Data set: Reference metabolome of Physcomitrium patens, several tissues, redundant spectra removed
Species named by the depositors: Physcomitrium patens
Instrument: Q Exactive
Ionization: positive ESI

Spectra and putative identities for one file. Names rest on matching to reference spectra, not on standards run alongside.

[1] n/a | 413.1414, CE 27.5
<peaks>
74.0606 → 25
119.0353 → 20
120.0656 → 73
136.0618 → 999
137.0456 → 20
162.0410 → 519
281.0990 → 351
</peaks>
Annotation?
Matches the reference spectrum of N6-Threonylcarbamoyladenosine. Formula C15H20N6O8, ion [M+H]+, structure CC(O)C(NC(=O)Nc1ncnc2c1ncn2C1OC(CO)C(O)C1O)C(=O)O. Belongs to Nucleosides, nucleotides, and analogues > Purine nucleosides.
Peak assignments: m/z 74.0606 C3H8NO+; m/z 119.0353 C5H3N4+; m/z 120.0656 C4H10NO3+; m/z 136.0618 C5H6N5+ protonated adenine

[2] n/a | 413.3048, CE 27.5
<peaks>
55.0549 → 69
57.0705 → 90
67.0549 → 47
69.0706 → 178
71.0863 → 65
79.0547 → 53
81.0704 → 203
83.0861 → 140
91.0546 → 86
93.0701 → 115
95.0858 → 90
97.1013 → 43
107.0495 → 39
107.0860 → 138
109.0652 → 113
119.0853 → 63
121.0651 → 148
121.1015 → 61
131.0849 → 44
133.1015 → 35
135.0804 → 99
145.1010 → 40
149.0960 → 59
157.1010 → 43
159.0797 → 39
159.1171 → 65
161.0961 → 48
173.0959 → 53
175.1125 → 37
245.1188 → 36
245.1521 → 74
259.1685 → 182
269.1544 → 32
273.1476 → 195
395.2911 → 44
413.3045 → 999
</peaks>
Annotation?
Ion formula C27H41O3+; adduct and structure open.
Peak assignments: m/z 55.0549 C4H7+; m/z 57.0705 C4H9+; m/z 67.0549 C5H7+; m/z 69.0706 C5H9+; m/z 71.0863 C5H11+; m/z 79.0547 C6H7+; m/z 81.0704 C6H9+; m/z 83.0861 C6H11+; m/z 91.0546 C7H7+; m/z 93.0701 C7H9+; m/z 95.0858 C7H11+; m/z 97.1013 C7H13+; m/z 107.0495 C7H7O+; m/z 107.0860 C8H11+; m/z 109.0652 C7H9O+; m/z 119.0853 C9H11+; m/z 121.0651 C8H9O+; m/z 121.1015 C9H13+; m/z 131.0849 C10H11+; m/z 133.1015 C10H13+; m/z 135.0804 C9H11O+; m/z 145.1010 C11H13+; m/z 149.0960 C10H13O+; m/z 157.1010 C12H13+; m/z 159.1171 C12H15+; m/z 161.0961 C11H13O+; m/z 173.0959 C12H13O+; m/z 175.1125 C12H15O+; m/z 269.1544 C18H21O2+ (loss of C9H20O); m/z 413.3045 precursor
Structure candidates for C27H40O3 [M+H]+, most likely first: CC(C)CCCC(C)C1CC(=O)C2=C3C(=O)CC4CC(=O)CCC4(C)C3CCC21C, p=33%; other, p=67%

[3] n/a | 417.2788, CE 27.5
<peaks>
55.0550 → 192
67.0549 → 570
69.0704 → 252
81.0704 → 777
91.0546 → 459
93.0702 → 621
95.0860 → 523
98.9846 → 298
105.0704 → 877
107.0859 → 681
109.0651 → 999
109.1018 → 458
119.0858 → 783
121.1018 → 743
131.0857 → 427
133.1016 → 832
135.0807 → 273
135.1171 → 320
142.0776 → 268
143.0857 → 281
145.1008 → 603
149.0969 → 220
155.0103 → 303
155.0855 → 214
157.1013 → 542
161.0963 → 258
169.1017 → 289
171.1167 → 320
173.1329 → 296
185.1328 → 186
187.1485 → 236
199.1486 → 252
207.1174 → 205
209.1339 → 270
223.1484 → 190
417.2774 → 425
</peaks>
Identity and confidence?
Ion formula probably C29H37O2+.
Peak assignments: m/z 55.0550 C4H7+; m/z 67.0549 C5H7+; m/z 69.0704 C5H9+; m/z 81.0704 C6H9+; m/z 91.0546 C7H7+; m/z 93.0702 C7H9+; m/z 95.0860 C7H11+; m/z 105.0704 C8H9+; m/z 107.0859 C8H11+; m/z 109.0651 C7H9O+; m/z 109.1018 C8H13+; m/z 119.0858 C9H11+; m/z 121.1018 C9H13+; m/z 131.0857 C10H11+; m/z 133.1016 C10H13+; m/z 135.0807 C9H11O+; m/z 135.1171 C10H15+; m/z 142.0776 C11H10+•; m/z 143.0857 C11H11+; m/z 145.1008 C11H13+; m/z 149.0969 C10H13O+; m/z 155.0855 C12H11+; m/z 157.1013 C12H13+; m/z 161.0963 C11H13O+; m/z 169.1017 C13H13+; m/z 171.1167 C13H15+; m/z 173.1329 C13H17+; m/z 185.1328 C14H17+; m/z 187.1485 C14H19+; m/z 199.1486 C15H19+; m/z 207.1174 C16H15+; m/z 209.1339 C16H17+; m/z 223.1484 C17H19+ (loss of C12H18O2); m/z 417.2774 precursor
